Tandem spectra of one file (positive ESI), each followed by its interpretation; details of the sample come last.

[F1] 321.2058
81.0704/15(C6H9+) 95.0859/27(C7H11+) 99.0808/27(C6H11O+) 107.0858/14(C8H11+) 113.0963/58(C7H13O+) 119.0857/25(C9H11+) 121.1013/20 133.1012/12
141.0909/24(C8H13O2+) 147.1167/16 149.0961/35(C10H13O+) 159.1168/16 171.1167/69 172.1203/12 173.1328/15 177.1274/26(C12H17O+)
183.1168/15 189.1273/100(C13H17O+) 190.1309/16 205.1584/18(C14H21O+) 217.1220/13(C14H17O2+) 239.1792/15(C18H23+) 257.1897/65(C18H25O+) 258.1934/14
275.2003/98(C18H27O2+) 276.2037/22 303.1951/30(C19H27O3+) 321.2049/15(C19H29O4+ (precursor))
Interpretation: Likely formula C19H28O4 ([M+H]+, ion C19H29O4+). (p = 0.87). RT 417 s.

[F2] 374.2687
60.0450/23(C2H6NO+) 81.0704/11(C6H9+) 95.0859/11(C7H11+) 105.0701/13(C8H9+) 107.0858/19(C8H11+) 109.1014/25(C8H13+) 121.1012/20 123.1169/65
131.0854/11 133.1011/39 147.1167/55 149.0960/13(C10H13O+) 159.1167/16 173.1324/28 197.1325/12(C15H17+) 199.1479/29(C15H19+)
207.1378/32(C13H19O2+) 209.1167/24(C12H17O3+) 211.1480/19(C16H19+) 253.1947/38(C19H25+) 255.2104/100(C19H27+) 256.2137/23 271.2052/38(C19H27O+) 299.2001/12(C20H27O2+)
315.2313/52(C21H31O2+) 316.2338/17 317.2102/57 318.2137/11
Interpretation: Likely formula C23H35NO3 ([M+H]+, ion C23H36NO3+). Likely class: Prenol lipids. (p = 0.93). RT 418 s.

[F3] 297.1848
93.0703/10(C7H9+) 95.0859/6(C7H11+) 107.0858/7(C8H11+) 119.0857/7(C9H11+) 131.0856/11 133.1011/6 143.0855/4(C11H11+) 145.1011/100
146.1044/13 157.1012/7 159.1169/4 169.1012/8(C13H13+) 171.1168/4 181.1012/5(C14H13+) 183.1168/6(C14H15+) 195.1167/23(C15H15+)
196.1213/5 197.1324/6(C15H17+) 209.1323/11(C16H17+) 211.1481/5(C16H19+) 236.1557/23(C18H20+•) 237.1619/11 251.1792/26(C19H23+) 252.1829/6
253.1946/8(C19H25+) 282.1612/20(C19H22O2+•) 283.1645/4 297.1845/62(C20H25O2+ (precursor))
Interpretation: The ion is C20H25O2+. (p = 1.00). RT 418 s.

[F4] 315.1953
69.0704/4(C5H9+) 81.0704/4(C6H9+) 95.0859/5(C7H11+) 105.0702/3(C8H9+) 107.0858/4(C8H11+) 109.1014/5(C8H13+) 121.1013/4 123.1169/6
133.1012/5 147.1167/8 149.0960/6(C10H13O+) 159.1167/5 171.0803/12(C12H11O+) 187.1116/4(C13H15O+) 197.1321/4(C15H17+) 199.1123/4(C14H15O+)
199.1477/5(C15H19+) 211.1478/4(C16H19+) 213.1272/5(C15H17O+) 215.1429/4(C15H19O+) 218.1537/4 227.1426/5(C16H19O+) 253.1944/4(C19H25+) 255.2102/6
256.2132/3 269.1893/7(C19H25O+) 271.2050/6(C19H27O+) 315.1949/100(C20H27O3+ (precursor))
Interpretation: The ion is C20H27O3+. (p = 1.00). RT 418 s.

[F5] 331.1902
81.0704/24(C6H9+) 93.0703/22(C7H9+) 95.0859/30(C7H11+) 107.0858/34(C8H11+) 109.1014/36(C8H13+) 119.0857/27(C9H11+) 121.1013/35 133.1012/26
135.0804/23(C9H11O+) 147.0805/26(C10H11O+) 147.1167/28 149.0962/23(C10H13O+) 159.1168/29 161.0597/75(C10H9O2+) 163.0754/29(C10H11O2+) 165.0910/57(C10H13O2+)
173.1324/29 187.1117/21(C13H15O+) 203.1065/100(C13H15O2+) 215.1068/20(C14H15O2+) 225.1272/28(C16H17O+) 267.1740/65(C19H23O+) 269.1896/26(C19H25O+) 285.1846/43(C19H25O2+)
287.1998/32 289.1432/29(C17H21O4+) 315.1949/27 331.1897/68(C20H27O4+ (precursor))
Interpretation: The ion is C20H27O4+. (p = 1.00). RT 419 s.

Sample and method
Source given for the study: environmental samples
Mass spectrometer: Q Exactive HF
Preparation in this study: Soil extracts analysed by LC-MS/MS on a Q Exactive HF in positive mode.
Setting: forest
Material: forest soil
Method: positive mode LC-MS/MS, Q Exactive HF
Title: Tuebingen Forest Soil Meta-Metabolome
